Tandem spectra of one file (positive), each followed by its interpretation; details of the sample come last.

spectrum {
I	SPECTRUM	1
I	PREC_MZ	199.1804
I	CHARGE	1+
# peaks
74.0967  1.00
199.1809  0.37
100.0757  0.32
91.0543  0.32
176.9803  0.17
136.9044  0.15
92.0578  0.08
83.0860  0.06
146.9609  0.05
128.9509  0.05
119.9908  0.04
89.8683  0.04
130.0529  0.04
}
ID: Ion C11H23N2O+, likely [M+H]+ of C11H22N2O; structure open. Retention 3.1 min.
Chance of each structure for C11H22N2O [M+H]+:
  3-cyclohexyl-1,1-diethylurea, CCN(CC)C(=O)NC1CCCCC1 (21%)
  not listed (79%)
Fragment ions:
  m/z 74.0967 C4H12N+
  m/z 83.0860 C6H11+
  m/z 91.0543 C7H7+
  m/z 100.0757 C5H10NO+
  m/z 199.1809 precursor

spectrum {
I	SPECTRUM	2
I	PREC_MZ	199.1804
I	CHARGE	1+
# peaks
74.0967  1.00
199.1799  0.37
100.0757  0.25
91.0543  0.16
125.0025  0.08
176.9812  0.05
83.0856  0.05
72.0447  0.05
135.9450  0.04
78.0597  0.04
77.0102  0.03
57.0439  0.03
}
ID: Ion C11H23N2O+, likely [M+H]+ of C11H22N2O; structure open. Class: Organic carbonic acids and derivatives. Retention 3.6 min.
Chance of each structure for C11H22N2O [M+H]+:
  3-cyclohexyl-1,1-diethylurea, CCN(CC)C(=O)NC1CCCCC1 (20%)
  not listed (80%)
Fragment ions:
  m/z 72.0447 C3H6NO+
  m/z 74.0967 C4H12N+
  m/z 83.0856 C6H11+
  m/z 91.0543 C7H7+
  m/z 100.0757 C5H10NO+
  m/z 199.1799 precursor

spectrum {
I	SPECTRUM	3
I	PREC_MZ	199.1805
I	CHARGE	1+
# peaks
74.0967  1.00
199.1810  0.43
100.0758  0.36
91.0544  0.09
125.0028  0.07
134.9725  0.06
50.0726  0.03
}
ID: Ion C11H23N2O+, likely [M+H]+ of C11H22N2O; structure open. Class: Organic carbonic acids and derivatives. Retention 4.1 min.
Chance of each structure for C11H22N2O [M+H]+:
  3-cyclohexyl-1,1-diethylurea, CCN(CC)C(=O)NC1CCCCC1 (20%)
  not listed (80%)
Fragment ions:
  m/z 74.0967 C4H12N+
  m/z 91.0544 C7H7+
  m/z 100.0758 C5H10NO+
  m/z 199.1810 precursor

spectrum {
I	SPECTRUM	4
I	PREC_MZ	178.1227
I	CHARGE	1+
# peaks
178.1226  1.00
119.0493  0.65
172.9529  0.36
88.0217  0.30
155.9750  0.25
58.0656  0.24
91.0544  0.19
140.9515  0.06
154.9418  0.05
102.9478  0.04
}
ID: Composition C11H16NO+; not identified further. Retention 4.5 min.
Chance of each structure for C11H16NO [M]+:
  trimethyl(phenacyl)azanium, C[N+](C)(C)CC(=O)c1ccccc1 (23%)
  (3-formylphenyl)methyl-trimethylazanium, C[N+](C)(C)Cc1cccc(C=O)c1 (18%)
  (2-formylphenyl)methyl-trimethylazanium, C[N+](C)(C)Cc1ccccc1C=O (17%)
  (4-formylphenyl)methyl-trimethylazanium, C[N+](C)(C)Cc1ccc(C=O)cc1 (4%)
  not listed (38%)
Fragment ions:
  m/z 58.0656 C3H8N+
  m/z 91.0544 C7H7+
  m/z 119.0493 C8H7O+
  m/z 178.1226 precursor

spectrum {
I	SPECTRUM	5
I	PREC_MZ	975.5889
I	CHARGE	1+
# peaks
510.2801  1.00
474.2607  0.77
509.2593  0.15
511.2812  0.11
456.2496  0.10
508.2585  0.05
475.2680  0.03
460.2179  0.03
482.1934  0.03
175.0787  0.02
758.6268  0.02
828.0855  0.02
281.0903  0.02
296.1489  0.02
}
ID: Unassigned. Retention 4.5 min.

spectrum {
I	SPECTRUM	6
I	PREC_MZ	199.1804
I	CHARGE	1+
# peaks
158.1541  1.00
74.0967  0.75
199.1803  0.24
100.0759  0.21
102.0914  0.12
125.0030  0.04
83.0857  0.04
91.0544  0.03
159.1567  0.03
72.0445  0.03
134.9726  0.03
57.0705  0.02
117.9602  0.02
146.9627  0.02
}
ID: Composition C11H23N2O+; not identified further. Retention 4.6 min.
Fragment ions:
  m/z 74.0967 C4H12N+
  m/z 83.0857 C6H11+
  m/z 100.0759 C5H10NO+
  m/z 102.0914 C5H12NO+
  m/z 158.1541 C9H20NO+
  m/z 199.1803 precursor

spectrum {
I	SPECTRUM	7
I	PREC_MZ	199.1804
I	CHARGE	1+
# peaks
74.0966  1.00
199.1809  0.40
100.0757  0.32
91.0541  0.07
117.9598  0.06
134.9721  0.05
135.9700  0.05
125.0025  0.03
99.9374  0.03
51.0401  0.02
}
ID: Ion C11H23N2O+, likely [M+H]+ of C11H22N2O; structure open. Retention 5.1 min.
Chance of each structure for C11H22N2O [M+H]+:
  3-cyclohexyl-1,1-diethylurea, CCN(CC)C(=O)NC1CCCCC1 (27%)
  not listed (73%)
Fragment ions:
  m/z 74.0966 C4H12N+
  m/z 91.0541 C7H7+
  m/z 100.0757 C5H10NO+
  m/z 199.1809 precursor

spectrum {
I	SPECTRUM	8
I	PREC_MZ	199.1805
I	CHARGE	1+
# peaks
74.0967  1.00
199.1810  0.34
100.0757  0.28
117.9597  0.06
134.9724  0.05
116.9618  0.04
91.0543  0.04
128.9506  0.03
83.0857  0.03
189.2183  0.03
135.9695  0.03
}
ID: Ion C11H23N2O+, likely [M+H]+ of C11H22N2O; structure open. Retention 6.0 min.
Chance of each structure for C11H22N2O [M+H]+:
  3-cyclohexyl-1,1-diethylurea, CCN(CC)C(=O)NC1CCCCC1 (20%)
  not listed (80%)
Fragment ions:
  m/z 74.0967 C4H12N+
  m/z 100.0757 C5H10NO+
  m/z 199.1810 precursor

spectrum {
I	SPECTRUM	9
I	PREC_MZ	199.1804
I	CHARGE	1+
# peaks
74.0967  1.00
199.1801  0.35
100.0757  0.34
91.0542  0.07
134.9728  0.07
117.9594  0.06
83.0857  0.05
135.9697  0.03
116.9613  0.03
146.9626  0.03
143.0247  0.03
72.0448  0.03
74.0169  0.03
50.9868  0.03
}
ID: Ion C11H23N2O+, likely [M+H]+ of C11H22N2O; structure open. Retention 6.5 min.
Chance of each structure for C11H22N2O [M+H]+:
  3-cyclohexyl-1,1-diethylurea, CCN(CC)C(=O)NC1CCCCC1 (20%)
  not listed (80%)
Fragment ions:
  m/z 74.0967 C4H12N+
  m/z 83.0857 C6H11+
  m/z 91.0542 C7H7+
  m/z 100.0757 C5H10NO+
  m/z 199.1801 precursor

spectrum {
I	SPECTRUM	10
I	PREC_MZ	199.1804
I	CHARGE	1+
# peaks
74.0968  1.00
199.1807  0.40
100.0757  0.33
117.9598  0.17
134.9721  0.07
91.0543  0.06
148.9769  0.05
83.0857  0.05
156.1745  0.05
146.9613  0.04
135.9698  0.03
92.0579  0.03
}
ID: Ion C11H23N2O+, likely [M+H]+ of C11H22N2O; structure open. Retention 7.0 min.
Chance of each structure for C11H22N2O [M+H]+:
  3-cyclohexyl-1,1-diethylurea, CCN(CC)C(=O)NC1CCCCC1 (27%)
  not listed (73%)
Fragment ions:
  m/z 74.0968 C4H12N+
  m/z 83.0857 C6H11+
  m/z 91.0543 C7H7+
  m/z 100.0757 C5H10NO+
  m/z 156.1745 C10H22N+
  m/z 199.1807 precursor

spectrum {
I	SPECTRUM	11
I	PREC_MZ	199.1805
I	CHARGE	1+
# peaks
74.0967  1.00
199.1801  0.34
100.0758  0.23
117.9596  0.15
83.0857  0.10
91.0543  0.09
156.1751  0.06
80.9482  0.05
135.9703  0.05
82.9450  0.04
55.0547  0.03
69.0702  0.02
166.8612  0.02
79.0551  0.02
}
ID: Ion C11H23N2O+, likely [M+H]+ of C11H22N2O; structure open. Retention 8.5 min.
Chance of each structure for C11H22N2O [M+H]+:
  3-cyclohexyl-1,1-diethylurea, CCN(CC)C(=O)NC1CCCCC1 (27%)
  not listed (73%)
Fragment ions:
  m/z 74.0967 C4H12N+
  m/z 83.0857 C6H11+
  m/z 91.0543 C7H7+
  m/z 100.0758 C5H10NO+
  m/z 156.1751 C10H22N+
  m/z 199.1801 precursor

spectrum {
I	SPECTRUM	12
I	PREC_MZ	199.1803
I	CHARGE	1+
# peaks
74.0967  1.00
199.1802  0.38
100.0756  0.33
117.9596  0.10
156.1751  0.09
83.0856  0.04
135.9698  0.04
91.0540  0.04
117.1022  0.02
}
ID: Ion C11H23N2O+, likely [M+H]+ of C11H22N2O; structure open. Retention 9.0 min.
Chance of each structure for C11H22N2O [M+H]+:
  3-cyclohexyl-1,1-diethylurea, CCN(CC)C(=O)NC1CCCCC1 (20%)
  not listed (80%)
Fragment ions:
  m/z 74.0967 C4H12N+
  m/z 83.0856 C6H11+
  m/z 100.0756 C5H10NO+
  m/z 156.1751 C10H22N+
  m/z 199.1802 precursor

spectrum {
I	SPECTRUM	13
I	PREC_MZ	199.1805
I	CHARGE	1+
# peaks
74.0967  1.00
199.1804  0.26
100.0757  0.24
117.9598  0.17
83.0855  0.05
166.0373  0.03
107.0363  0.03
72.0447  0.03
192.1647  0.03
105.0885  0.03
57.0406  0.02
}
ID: Ion C11H23N2O+, likely [M+H]+ of C11H22N2O; structure open. Retention 9.5 min.
Chance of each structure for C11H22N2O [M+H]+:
  3-cyclohexyl-1,1-diethylurea, CCN(CC)C(=O)NC1CCCCC1 (20%)
  not listed (80%)
Fragment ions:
  m/z 74.0967 C4H12N+
  m/z 83.0855 C6H11+
  m/z 100.0757 C5H10NO+
  m/z 199.1804 precursor

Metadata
MS platform: Q Exactive
Study design: Reference standards of bile acids and related lipids were analysed by LC-MS/MS to build a spectral library. Runs are individual standards, standard mixes, blanks and washes, so no biological comparison is designed.
Run type: standard
Method: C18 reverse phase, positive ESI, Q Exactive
Material: glycocholic acid
Dataset: ONR Primary Bile acids
Tags: GNPS, Metabolomics, Bile acids
MassIVE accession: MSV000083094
